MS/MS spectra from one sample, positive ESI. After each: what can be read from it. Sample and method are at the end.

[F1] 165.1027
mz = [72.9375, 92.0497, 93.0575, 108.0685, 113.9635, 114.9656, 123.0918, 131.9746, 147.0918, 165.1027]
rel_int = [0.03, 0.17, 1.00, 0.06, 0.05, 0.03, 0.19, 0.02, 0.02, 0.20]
Likely formula C9H12N2O ([M+H]+, ion C9H13N2O+). Likely class: Benzene and substituted derivatives. (p = 0.99). Elutes at 2.0 min.
Peak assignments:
  165.1027 = C9H13N2O+ precursor
  123.0918 = C7H11N2+ (C2H2O lost)
  93.0575 = C6H7N+•
  92.0497 = C6H6N+ (C3H7NO lost)
Candidates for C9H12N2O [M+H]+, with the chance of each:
  N-methyl-N'-phenylacetohydrazide, CC(=O)N(C)Nc1ccccc1 48%
  none of these 52%

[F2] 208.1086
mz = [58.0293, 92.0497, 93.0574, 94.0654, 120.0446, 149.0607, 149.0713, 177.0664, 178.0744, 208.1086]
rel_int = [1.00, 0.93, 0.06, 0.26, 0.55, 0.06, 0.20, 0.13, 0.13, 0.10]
Ion formula C10H14N3O2+; adduct and structure open. (p = 0.96). Elutes at 2.0 min.
Peak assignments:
  208.1086 = C10H14N3O2+ precursor
  178.0744 = C9H10N2O2+•
  177.0664 = C9H9N2O2+ (CH5N lost)
  149.0713 = C8H9N2O+ (C2H5NO lost)
  149.0607 = C9H9O2+ (CH5N3 lost)
  120.0446 = C7H6NO+ (C3H8N2O lost)
  94.0654 = C6H8N+ (C4H6N2O2 lost)
  92.0497 = C6H6N+ (C4H8N2O2 lost)
  58.0293 = C2H4NO+ (C8H10N2O lost)

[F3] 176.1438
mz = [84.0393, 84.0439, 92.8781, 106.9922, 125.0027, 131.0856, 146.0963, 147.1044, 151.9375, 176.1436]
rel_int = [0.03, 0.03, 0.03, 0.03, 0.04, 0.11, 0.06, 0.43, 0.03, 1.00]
Ion formula C12H18N+; adduct and structure open. (p = 0.93). Elutes at 2.0 min.
Peak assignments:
  176.1436 = C12H18N+ precursor
  147.1044 = C10H13N+•
  146.0963 = C10H12N+ (C2H6 lost)
  131.0856 = C10H11+ (C2H7N lost)

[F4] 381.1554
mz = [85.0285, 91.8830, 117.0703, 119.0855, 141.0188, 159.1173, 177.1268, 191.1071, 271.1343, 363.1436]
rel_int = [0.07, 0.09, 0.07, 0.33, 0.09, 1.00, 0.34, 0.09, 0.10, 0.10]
Ion formula C19H25O8+; adduct and structure open. (p = 1.00). Elutes at 2.0 min.
Peak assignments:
  363.1436 = C19H23O7+ (H2O lost)
  271.1343 = C17H19O3+ (C2H6O5 lost)
  191.1071 = C12H15O2+ (C7H10O6 lost)
  177.1268 = C12H17O+
  159.1173 = C12H15+
  141.0188 = C6H5O4+
  119.0855 = C9H11+
  117.0703 = C9H9+
  85.0285 = C4H5O2+

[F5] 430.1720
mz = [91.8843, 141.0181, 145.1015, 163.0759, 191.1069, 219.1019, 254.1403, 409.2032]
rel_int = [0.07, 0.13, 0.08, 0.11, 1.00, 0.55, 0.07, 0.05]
Likely formula C19H24O10 ([M+NH4]+, ion C19H28NO10+). (p = 0.98). Elutes at 2.1 min.
Peak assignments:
  254.1403 = C13H20NO4+ (C6H8O6 lost)
  219.1019 = C13H15O3+
  191.1069 = C12H15O2+
  163.0759 = C10H11O2+
  145.1015 = C11H13+
  141.0181 = C6H5O4+
Candidates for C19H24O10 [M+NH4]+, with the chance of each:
  CC(Cc1ccc(C(C)C(=O)OC2OC(C(=O)O)C(O)C(O)C2O)cc1)C(=O)O 35%
  CC(Cc1ccc(C(C)C(=O)O)cc1)C(=O)OC1OC(C(=O)O)C(O)C(O)C1O (in silico) 4%
  none of these 61%

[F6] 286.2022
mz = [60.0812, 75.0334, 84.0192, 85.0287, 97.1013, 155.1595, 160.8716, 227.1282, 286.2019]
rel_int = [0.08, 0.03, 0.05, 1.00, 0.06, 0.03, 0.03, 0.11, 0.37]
CAR 8:1, C15H27NO4, [M+H]+; acylcarnitine by its class-specific fragments. Elutes at 2.1 min.
Peak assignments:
  286.2019 = C15H28NO4+ precursor
  227.1282 = C12H19O4+ (C3H9N lost)
  97.1013 = C7H13+ (C8H15NO4 lost)
  85.0287 = C4H5O2+
  60.0812 = C3H10N+

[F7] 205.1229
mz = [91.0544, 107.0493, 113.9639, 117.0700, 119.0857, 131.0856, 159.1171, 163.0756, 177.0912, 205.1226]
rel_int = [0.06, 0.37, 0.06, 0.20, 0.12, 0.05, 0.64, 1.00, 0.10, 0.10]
Ion formula C13H17O2+; adduct and structure open. Likely class: Phenylpropanoic acids. (p = 1.00). Elutes at 2.4 min.
Peak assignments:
  205.1226 = C13H17O2+ precursor
  177.0912 = C11H13O2+ (C2H4 lost)
  163.0756 = C10H11O2+ (C3H6 lost)
  159.1171 = C12H15+ (CH2O2 lost)
  131.0856 = C10H11+ (C3H6O2 lost)
  119.0857 = C9H11+ (C4H6O2 lost)
  117.0700 = C9H9+ (C4H8O2 lost)
  107.0493 = C7H7O+ (C6H10O lost)
  91.0544 = C7H7+ (C6H10O2 lost)

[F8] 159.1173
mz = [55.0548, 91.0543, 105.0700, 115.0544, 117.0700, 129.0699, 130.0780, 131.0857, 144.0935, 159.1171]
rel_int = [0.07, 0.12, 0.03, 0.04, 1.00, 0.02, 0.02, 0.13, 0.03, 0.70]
Ion formula C12H15+; adduct and structure open. Possibly formed in the source. (p = 0.99). Elutes at 2.4 min.
Peak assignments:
  159.1171 = C12H15+ precursor
  131.0857 = C10H11+ (C2H4 lost)
  117.0700 = C9H9+ (C3H6 lost)
  91.0543 = C7H7+ (C5H8 lost)
  55.0548 = C4H7+ (C8H8 lost)

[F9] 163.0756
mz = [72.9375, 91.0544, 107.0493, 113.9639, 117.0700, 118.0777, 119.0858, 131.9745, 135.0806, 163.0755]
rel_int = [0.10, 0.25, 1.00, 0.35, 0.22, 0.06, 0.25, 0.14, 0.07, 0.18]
Ion formula C10H11O2+; adduct and structure open. Possibly formed in the source. (p = 1.00). Elutes at 2.4 min.
Peak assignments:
  163.0755 = C10H11O2+ precursor
  135.0806 = C9H11O+ (CO lost)
  119.0858 = C9H11+ (CO2 lost)
  117.0700 = C9H9+ (CH2O2 lost)
  107.0493 = C7H7O+ (C3H4O lost)
  91.0544 = C7H7+ (C3H4O2 lost)

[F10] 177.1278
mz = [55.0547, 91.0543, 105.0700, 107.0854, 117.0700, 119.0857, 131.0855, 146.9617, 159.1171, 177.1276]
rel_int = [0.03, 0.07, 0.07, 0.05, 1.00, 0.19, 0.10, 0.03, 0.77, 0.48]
Ion formula C12H17O+; adduct and structure open. (p = 1.00). Elutes at 2.5 min.
Peak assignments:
  177.1276 = C12H17O+ precursor
  159.1171 = C12H15+ (H2O lost)
  131.0855 = C10H11+ (C2H6O lost)
  119.0857 = C9H11+ (C3H6O lost)
  117.0700 = C9H9+ (C3H8O lost)
  107.0854 = C8H11+ (C4H6O lost)
  105.0700 = C8H9+ (C4H8O lost)
  91.0543 = C7H7+ (C5H10O lost)

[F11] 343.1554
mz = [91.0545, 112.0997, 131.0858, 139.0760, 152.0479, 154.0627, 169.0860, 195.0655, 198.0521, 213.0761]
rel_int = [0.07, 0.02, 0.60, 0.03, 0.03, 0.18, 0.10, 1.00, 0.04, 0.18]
Ion formula C20H23O5+; adduct and structure open. Likely class: Benzene and substituted derivatives. (p = 0.98). Elutes at 2.5 min.
Peak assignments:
  213.0761 = C10H13O5+ (C10H10 lost)
  195.0655 = C10H11O4+ (C10H12O lost)
  169.0860 = C9H13O3+ (C11H10O2 lost)
  154.0627 = C8H10O3+•
  131.0858 = C10H11+
  91.0545 = C7H7+
Candidates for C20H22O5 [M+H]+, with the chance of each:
  [(Z)-2-phenylbut-1-enyl] 3,4,5-trimethoxybenzoate, CCC(=COC(=O)c1cc(OC)c(OC)c(OC)c1)c1ccccc1 6%
  1,2,3,4-tetrahydronaphthalen-2-yl 3,4,5-trimethoxybenzoate, COc1cc(C(=O)OC2CCc3ccccc3C2)cc(OC)c1OC 4%
  none of these 90%

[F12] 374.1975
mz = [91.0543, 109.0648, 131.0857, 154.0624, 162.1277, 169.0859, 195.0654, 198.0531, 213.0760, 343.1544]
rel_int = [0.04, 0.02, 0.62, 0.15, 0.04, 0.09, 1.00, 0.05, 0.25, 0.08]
Ion formula C21H28NO5+; adduct and structure open. Likely class: Benzene and substituted derivatives. (p = 1.00). Elutes at 2.6 min.
Peak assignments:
  343.1544 = C20H23O5+ (CH5N lost)
  213.0760 = C10H13O5+ (C11H15N lost)
  195.0654 = C10H11O4+ (C11H17NO lost)
  169.0859 = C9H13O3+
  154.0624 = C8H10O3+•
  131.0857 = C10H11+
  91.0543 = C7H7+

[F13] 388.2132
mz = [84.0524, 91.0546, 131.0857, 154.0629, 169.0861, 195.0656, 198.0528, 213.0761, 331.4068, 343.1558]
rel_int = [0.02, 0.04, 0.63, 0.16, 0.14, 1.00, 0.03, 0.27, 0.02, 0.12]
Neutral formula C22H29NO5 ([M+H]+); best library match Trimebutine, SMILES CCC(COC(=O)c1cc(OC)c(OC)c(OC)c1)(c1ccccc1)N(C)C. (Benzenoids / Benzene and substituted derivatives). Elutes at 2.6 min.
Peak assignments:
  343.1558 = C20H23O5+ (C2H7N lost)
  213.0761 = C10H13O5+ (piece *OC(=O)c1cc(OC)c(OC)c(OC)c1)
  195.0656 = C10H11O4+ (piece *C(=O)c1cc(OC)c(OC)c(OC)c1)
  169.0861 = C9H13O3+ (piece *c1cc(OC)c(OC)c(OC)c1)
  154.0629 = C8H10O3+•
  131.0857 = C10H11+

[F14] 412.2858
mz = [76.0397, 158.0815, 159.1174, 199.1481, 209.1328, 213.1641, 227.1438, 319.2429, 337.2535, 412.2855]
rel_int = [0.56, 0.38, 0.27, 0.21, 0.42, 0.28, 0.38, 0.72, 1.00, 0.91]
Ion formula C26H38NO3+; adduct and structure open. Likely class: Steroids and steroid derivatives. Possibly formed in the source. (p = 0.99). Elutes at 3.0 min.
Peak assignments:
  412.2855 = C26H38NO3+ precursor
  337.2535 = C24H33O+ (C2H5NO2 lost)
  319.2429 = C24H31+ (C2H7NO3 lost)
  227.1438 = C16H19O+ (C10H19NO2 lost)
  213.1641 = C16H21+ (C10H17NO3 lost)
  209.1328 = C16H17+
  199.1481 = C15H19+
  159.1174 = C12H15+
  158.0815 = C7H12NO3+
  76.0397 = C2H6NO2+

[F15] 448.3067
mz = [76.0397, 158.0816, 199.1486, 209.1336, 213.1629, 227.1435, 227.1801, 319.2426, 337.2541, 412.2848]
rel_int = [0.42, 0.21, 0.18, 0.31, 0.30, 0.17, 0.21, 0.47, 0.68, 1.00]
[M+H-H2O]+, C26H43NO6, CC(CCC(=O)NCC(=O)O)C1CCC2C3C(O)CC4CC(O)CCC4(C)C3CC(O)C12C, glycocholic acid [level 2]. Class: Lipids and lipid-like molecules > Steroids and steroid derivatives. Elutes at 3.0 min.
Peak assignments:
  412.2848 = C26H38NO3+ (2 H2O lost)
  337.2541 = C24H33O+ (C2H9NO4 lost)
  319.2426 = C24H31+ (C2H11NO5 lost)
  227.1801 = C17H23+
  227.1435 = C16H19O+
  209.1336 = C16H17+
  199.1486 = C15H19+
  158.0816 = C7H12NO3+ (piece *C(C)CCC(=O)NCC(=O)O)
  76.0397 = C2H6NO2+

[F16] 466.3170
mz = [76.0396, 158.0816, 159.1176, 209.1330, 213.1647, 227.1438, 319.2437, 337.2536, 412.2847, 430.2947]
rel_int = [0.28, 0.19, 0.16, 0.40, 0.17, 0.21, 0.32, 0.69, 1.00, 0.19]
[M+H]+ of C26H43NO6. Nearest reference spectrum glycocholic acid, CC(CCC(=O)NCC(=O)O)C1CCC2C3C(O)CC4CC(O)CCC4(C)C3CC(O)C12C; the fit is partial, so an isomer is as likely. Class: Lipids and lipid-like molecules > Steroids and steroid derivatives. Elutes at 3.1 min.
Peak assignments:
  430.2947 = C26H40NO4+ (2 H2O lost)
  412.2847 = C26H38NO3+ (3 H2O lost)
  337.2536 = C24H33O+ (C2H11NO5 lost)
  319.2437 = C24H31+ (C2H13NO6 lost)
  227.1438 = C16H19O+
  213.1647 = C16H21+
  209.1330 = C16H17+
  159.1176 = C12H15+
  158.0816 = C7H12NO3+
  76.0396 = C2H6NO2+

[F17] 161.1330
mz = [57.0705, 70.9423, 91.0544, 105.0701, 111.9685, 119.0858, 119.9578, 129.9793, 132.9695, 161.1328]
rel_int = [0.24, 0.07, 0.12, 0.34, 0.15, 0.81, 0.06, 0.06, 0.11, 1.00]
Ion formula C12H17+; adduct and structure open. Likely class: Benzene and substituted derivatives. (p = 1.00). Elutes at 3.3 min.
Peak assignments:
  161.1328 = C12H17+ precursor
  119.0858 = C9H11+ (C3H6 lost)
  105.0701 = C8H9+ (C4H8 lost)
  91.0544 = C7H7+ (C5H10 lost)
  57.0705 = C4H9+ (C8H8 lost)
Candidates, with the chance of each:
  1-[4-(2-methylpropyl)phenyl]ethan-1-ol, CC(C)Cc1ccc(C(C)O)cc1 as [M+H-H2O]+ 20%
  1-ethenyl-4-(2-methylpropyl)benzene, C=Cc1ccc(CC(C)C)cc1 as [M+H]+ 3%
  none of these 77%

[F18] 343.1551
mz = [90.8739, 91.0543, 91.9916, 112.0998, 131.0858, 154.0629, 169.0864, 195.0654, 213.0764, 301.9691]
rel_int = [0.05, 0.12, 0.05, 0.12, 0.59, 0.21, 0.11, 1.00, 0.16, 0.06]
Ion formula C20H23O5+; adduct and structure open. Likely class: Benzene and substituted derivatives. (p = 0.98). Elutes at 3.3 min.
Peak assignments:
  213.0764 = C10H13O5+ (C10H10 lost)
  195.0654 = C10H11O4+ (C10H12O lost)
  169.0864 = C9H13O3+ (C11H10O2 lost)
  154.0629 = C8H10O3+•
  131.0858 = C10H11+
  91.0543 = C7H7+

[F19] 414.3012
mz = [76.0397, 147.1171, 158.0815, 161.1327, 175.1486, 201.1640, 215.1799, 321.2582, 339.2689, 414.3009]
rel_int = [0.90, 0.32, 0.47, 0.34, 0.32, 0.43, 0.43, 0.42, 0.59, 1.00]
Neutral formula C26H43NO5 ([M+H-2H2O]+); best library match Glycoursodeoxycholic acid, SMILES C1CC2(C)C(CC1O)CC(O)C1C2CCC2(C)C(C(C)CCC(=O)NCC(=O)O)CCC12. (Lipids and lipid-like molecules > Steroids and steroid derivatives). Elutes at 3.7 min.
Peak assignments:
  414.3009 = C26H40NO3+ precursor
  339.2689 = C24H35O+ (C2H5NO2 lost)
  321.2582 = C24H33+ (C2H7NO3 lost)
  215.1799 = C16H23+ (C10H17NO3 lost)
  201.1640 = C15H21+
  175.1486 = C13H19+
  161.1327 = C12H17+
  158.0815 = C7H12NO3+ (piece *C(C)CCC(=O)NCC(=O)O)
  147.1171 = C11H15+
  76.0397 = C2H6NO2+

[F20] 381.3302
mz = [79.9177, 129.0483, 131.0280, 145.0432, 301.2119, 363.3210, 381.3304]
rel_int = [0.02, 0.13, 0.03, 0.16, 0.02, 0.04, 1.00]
No annotation. Elutes at 6.1 min.

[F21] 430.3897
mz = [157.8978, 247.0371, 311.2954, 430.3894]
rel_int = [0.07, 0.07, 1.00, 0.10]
Ion formula C25H52NO4+; adduct and structure open. (p = 0.98). Elutes at 6.2 min.
Peak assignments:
  430.3894 = C25H52NO4+ precursor
  311.2954 = C20H39O2+ (C5H13NO2 lost)

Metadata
Organism: Homo sapiens
Mass spectrometer: Q Exactive
Study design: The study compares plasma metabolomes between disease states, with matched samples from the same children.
Extract: methanol-water 4:1
Material: blood plasma
Clinical group: Kawasaki disease, acute illness
Method: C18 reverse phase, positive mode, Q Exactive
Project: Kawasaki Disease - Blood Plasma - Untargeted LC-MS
